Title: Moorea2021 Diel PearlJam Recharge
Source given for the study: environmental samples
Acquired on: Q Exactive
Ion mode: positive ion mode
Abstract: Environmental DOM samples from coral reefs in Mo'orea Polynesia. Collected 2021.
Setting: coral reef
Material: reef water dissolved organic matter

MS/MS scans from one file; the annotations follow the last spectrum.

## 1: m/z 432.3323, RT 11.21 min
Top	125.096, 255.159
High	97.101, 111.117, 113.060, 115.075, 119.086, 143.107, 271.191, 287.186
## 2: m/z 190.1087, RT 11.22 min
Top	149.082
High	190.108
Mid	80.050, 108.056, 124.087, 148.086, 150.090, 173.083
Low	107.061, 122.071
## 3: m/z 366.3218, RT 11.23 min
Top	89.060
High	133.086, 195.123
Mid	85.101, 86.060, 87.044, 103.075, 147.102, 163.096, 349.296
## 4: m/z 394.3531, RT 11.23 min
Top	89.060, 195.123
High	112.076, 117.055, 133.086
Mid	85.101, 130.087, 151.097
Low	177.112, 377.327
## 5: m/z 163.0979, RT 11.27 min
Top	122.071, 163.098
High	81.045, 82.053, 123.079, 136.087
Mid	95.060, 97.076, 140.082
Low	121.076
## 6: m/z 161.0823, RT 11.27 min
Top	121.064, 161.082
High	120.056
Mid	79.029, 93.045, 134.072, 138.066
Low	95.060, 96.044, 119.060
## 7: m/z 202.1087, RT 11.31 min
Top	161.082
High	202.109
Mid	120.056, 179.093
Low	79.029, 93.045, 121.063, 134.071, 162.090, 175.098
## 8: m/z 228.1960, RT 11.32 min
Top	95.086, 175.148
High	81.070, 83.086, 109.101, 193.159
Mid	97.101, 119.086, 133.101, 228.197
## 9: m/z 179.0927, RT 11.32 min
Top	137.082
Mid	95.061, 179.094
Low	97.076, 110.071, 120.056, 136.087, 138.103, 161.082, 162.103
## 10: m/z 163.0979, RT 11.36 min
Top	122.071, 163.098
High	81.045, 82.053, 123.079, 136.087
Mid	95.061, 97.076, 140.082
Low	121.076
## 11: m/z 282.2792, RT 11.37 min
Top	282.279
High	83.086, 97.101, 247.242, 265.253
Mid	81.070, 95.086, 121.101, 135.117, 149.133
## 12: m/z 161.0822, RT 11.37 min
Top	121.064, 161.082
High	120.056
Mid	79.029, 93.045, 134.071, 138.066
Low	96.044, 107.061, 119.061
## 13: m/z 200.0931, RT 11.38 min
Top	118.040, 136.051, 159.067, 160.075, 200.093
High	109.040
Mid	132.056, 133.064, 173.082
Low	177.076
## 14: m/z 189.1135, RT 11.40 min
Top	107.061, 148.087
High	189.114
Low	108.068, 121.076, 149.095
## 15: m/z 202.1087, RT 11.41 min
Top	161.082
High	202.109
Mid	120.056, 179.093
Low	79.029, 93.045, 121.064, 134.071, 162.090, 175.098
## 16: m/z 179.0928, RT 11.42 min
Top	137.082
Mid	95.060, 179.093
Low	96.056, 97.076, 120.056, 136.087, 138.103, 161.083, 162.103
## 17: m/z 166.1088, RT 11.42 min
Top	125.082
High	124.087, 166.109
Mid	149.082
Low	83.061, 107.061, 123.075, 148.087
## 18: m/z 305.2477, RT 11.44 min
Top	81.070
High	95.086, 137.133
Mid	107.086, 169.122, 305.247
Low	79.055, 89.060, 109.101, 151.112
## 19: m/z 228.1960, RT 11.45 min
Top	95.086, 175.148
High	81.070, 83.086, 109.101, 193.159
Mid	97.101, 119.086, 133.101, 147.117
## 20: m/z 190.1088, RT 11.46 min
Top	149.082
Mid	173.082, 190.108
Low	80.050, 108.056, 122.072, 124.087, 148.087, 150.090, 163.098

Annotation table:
1 (432.3323): Ion formula C23H46NO6+; adduct and structure open. Confidence 0.95.
Annotated peaks: m/z 97.101 C7H13+; m/z 111.117 C8H15+; m/z 113.060 C6H9O2+; m/z 115.075 C6H11O2+; m/z 119.086 C9H11+; m/z 125.096 C8H13O+; m/z 143.107 C8H15O2+; m/z 271.191 C15H27O4+; m/z 287.186 C15H27O5+
2 (190.1087): Ion formula C9H12N5+; adduct and structure open. Confidence 0.99.
Annotated peaks: m/z 80.050 C5H6N+; m/z 107.061 C6H7N2+; m/z 108.056 C5H6N3+; m/z 122.071 C6H8N3+; m/z 124.087 C6H10N3+; m/z 148.086 C8H10N3+; m/z 149.082 C7H9N4+; m/z 150.090 C7H10N4+•; m/z 173.083 C9H9N4+; m/z 190.108 C9H12N5+ precursor
3 (366.3218): Ion C19H44NO5+, likely [M+NH4]+ of C19H40O5; structure open. Class: Organooxygen compounds. Confidence 0.98.
Annotated peaks: m/z 85.101 C6H13+; m/z 87.044 C4H7O2+; m/z 103.075 C5H11O2+; m/z 147.102 C7H15O3+; m/z 163.096 C7H15O4+; m/z 195.123 C8H19O5+; m/z 349.296 C19H41O5+
4 (394.3531): Ion formula C21H48NO5+; adduct and structure open. Confidence 1.00.
Annotated peaks: m/z 85.101 C6H13+; m/z 117.055 C5H9O3+; m/z 151.097 C6H15O4+; m/z 195.123 C8H19O5+; m/z 377.327 C21H45O5+
5 (163.0979): Ion formula C8H11N4+; adduct and structure open. Confidence 1.00.
Annotated peaks: m/z 81.045 C4H5N2+; m/z 95.060 C5H7N2+; m/z 97.076 C5H9N2+; m/z 122.071 C6H8N3+; m/z 123.079 C6H9N3+•; m/z 136.087 C7H10N3+; m/z 163.098 C8H11N4+ precursor
6 (161.0823): Ion formula C8H9N4+; adduct and structure open. Confidence 1.00.
Annotated peaks: m/z 79.029 C4H3N2+; m/z 93.045 C5H5N2+; m/z 95.060 C5H7N2+; m/z 119.060 C7H7N2+; m/z 120.056 C6H6N3+; m/z 121.064 C6H7N3+•; m/z 134.072 C7H8N3+; m/z 161.082 C8H9N4+ precursor
7 (202.1087): Ion formula C10H12N5+; adduct and structure open. Confidence 0.99.
Annotated peaks: m/z 79.029 C4H3N2+; m/z 93.045 C5H5N2+; m/z 120.056 C6H6N3+; m/z 134.071 C7H8N3+; m/z 161.082 C8H9N4+; m/z 175.098 C9H11N4+; m/z 202.109 C10H12N5+ precursor
8 (228.1960): Ion formula C13H26NO2+; adduct and structure open. Class: Fatty Acyls. Confidence 1.00.
Annotated peaks: m/z 81.070 C6H9+; m/z 83.086 C6H11+; m/z 95.086 C7H11+; m/z 97.101 C7H13+; m/z 109.101 C8H13+; m/z 119.086 C9H11+; m/z 133.101 C10H13+; m/z 175.148 C13H19+; m/z 193.159 C13H21O+; m/z 228.197 C13H26NO2+ precursor
9 (179.0927): Ion formula C8H11N4O+; adduct and structure open. Confidence 0.96.
Annotated peaks: m/z 95.061 C5H7N2+; m/z 97.076 C5H9N2+; m/z 110.071 C5H8N3+; m/z 120.056 C6H6N3+; m/z 136.087 C7H10N3+; m/z 137.082 C6H9N4+; m/z 161.082 C8H9N4+; m/z 179.094 C8H11N4O+ precursor
10 (163.0979): Ion formula C8H11N4+; adduct and structure open.
Annotated peaks: m/z 81.045 C4H5N2+; m/z 95.061 C5H7N2+; m/z 97.076 C5H9N2+; m/z 121.076 C7H9N2+; m/z 122.071 C6H8N3+; m/z 123.079 C6H9N3+•; m/z 136.087 C7H10N3+; m/z 163.098 C8H11N4+ precursor
11 (282.2792): Lipid FA 18:1 amide (C18H35NO, [M+H]+), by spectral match. Compound class: fatty acid amide.
Annotated peaks: m/z 81.070 C6H9+; m/z 83.086 C6H11+; m/z 95.086 C7H11+; m/z 97.101 C7H13+; m/z 121.101 C9H13+; m/z 135.117 C10H15+; m/z 149.133 C11H17+; m/z 247.242 C18H31+; m/z 265.253 C18H33O+; m/z 282.279 C18H36NO+ precursor
12 (161.0822): Ion formula C8H9N4+; adduct and structure open. Confidence 1.00.
Annotated peaks: m/z 79.029 C4H3N2+; m/z 93.045 C5H5N2+; m/z 107.061 C6H7N2+; m/z 119.061 C7H7N2+; m/z 120.056 C6H6N3+; m/z 121.064 C6H7N3+•; m/z 134.071 C7H8N3+; m/z 161.082 C8H9N4+ precursor
13 (200.0931): Ion formula C10H10N5+; adduct and structure open.
Annotated peaks: m/z 118.040 C6H4N3+; m/z 132.056 C7H6N3+; m/z 133.064 C7H7N3+•; m/z 159.067 C8H7N4+; m/z 160.075 C8H8N4+•; m/z 173.082 C9H9N4+; m/z 200.093 C10H10N5+ precursor
14 (189.1135): Ion formula C10H13N4+; adduct and structure open. Confidence 0.99.
Annotated peaks: m/z 107.061 C6H7N2+; m/z 148.087 C8H10N3+; m/z 189.114 C10H13N4+ precursor
15 (202.1087): Ion formula C10H12N5+; adduct and structure open.
Annotated peaks: m/z 79.029 C4H3N2+; m/z 93.045 C5H5N2+; m/z 120.056 C6H6N3+; m/z 134.071 C7H8N3+; m/z 161.082 C8H9N4+; m/z 175.098 C9H11N4+; m/z 202.109 C10H12N5+ precursor
16 (179.0928): Ion formula C8H11N4O+; adduct and structure open.
Annotated peaks: m/z 95.060 C5H7N2+; m/z 96.056 C4H6N3+; m/z 97.076 C5H9N2+; m/z 120.056 C6H6N3+; m/z 136.087 C7H10N3+; m/z 137.082 C6H9N4+; m/z 161.083 C8H9N4+; m/z 179.093 C8H11N4O+ precursor
17 (166.1088): Ion formula C7H12N5+; adduct and structure open.
Annotated peaks: m/z 124.087 C6H10N3+; m/z 125.082 C5H9N4+; m/z 149.082 C7H9N4+; m/z 166.109 C7H12N5+ precursor
18 (305.2477): Ion formula C20H33O2+; adduct and structure open. Class: Prenol lipids. Confidence 1.00.
Annotated peaks: m/z 81.070 C6H9+; m/z 95.086 C7H11+; m/z 107.086 C8H11+; m/z 109.101 C8H13+; m/z 137.133 C10H17+; m/z 151.112 C10H15O+; m/z 169.122 C10H17O2+; m/z 305.247 C20H33O2+ precursor
19 (228.1960): Ion formula C13H26NO2+; adduct and structure open. Class: Fatty Acyls.
Annotated peaks: m/z 81.070 C6H9+; m/z 83.086 C6H11+; m/z 95.086 C7H11+; m/z 97.101 C7H13+; m/z 109.101 C8H13+; m/z 119.086 C9H11+; m/z 133.101 C10H13+; m/z 147.117 C11H15+; m/z 175.148 C13H19+; m/z 193.159 C13H21O+
20 (190.1088): Ion formula C9H12N5+; adduct and structure open.
Annotated peaks: m/z 80.050 C5H6N+; m/z 108.056 C5H6N3+; m/z 122.072 C6H8N3+; m/z 124.087 C6H10N3+; m/z 148.087 C8H10N3+; m/z 149.082 C7H9N4+; m/z 163.098 C8H11N4+; m/z 173.082 C9H9N4+; m/z 190.108 C9H12N5+ precursor
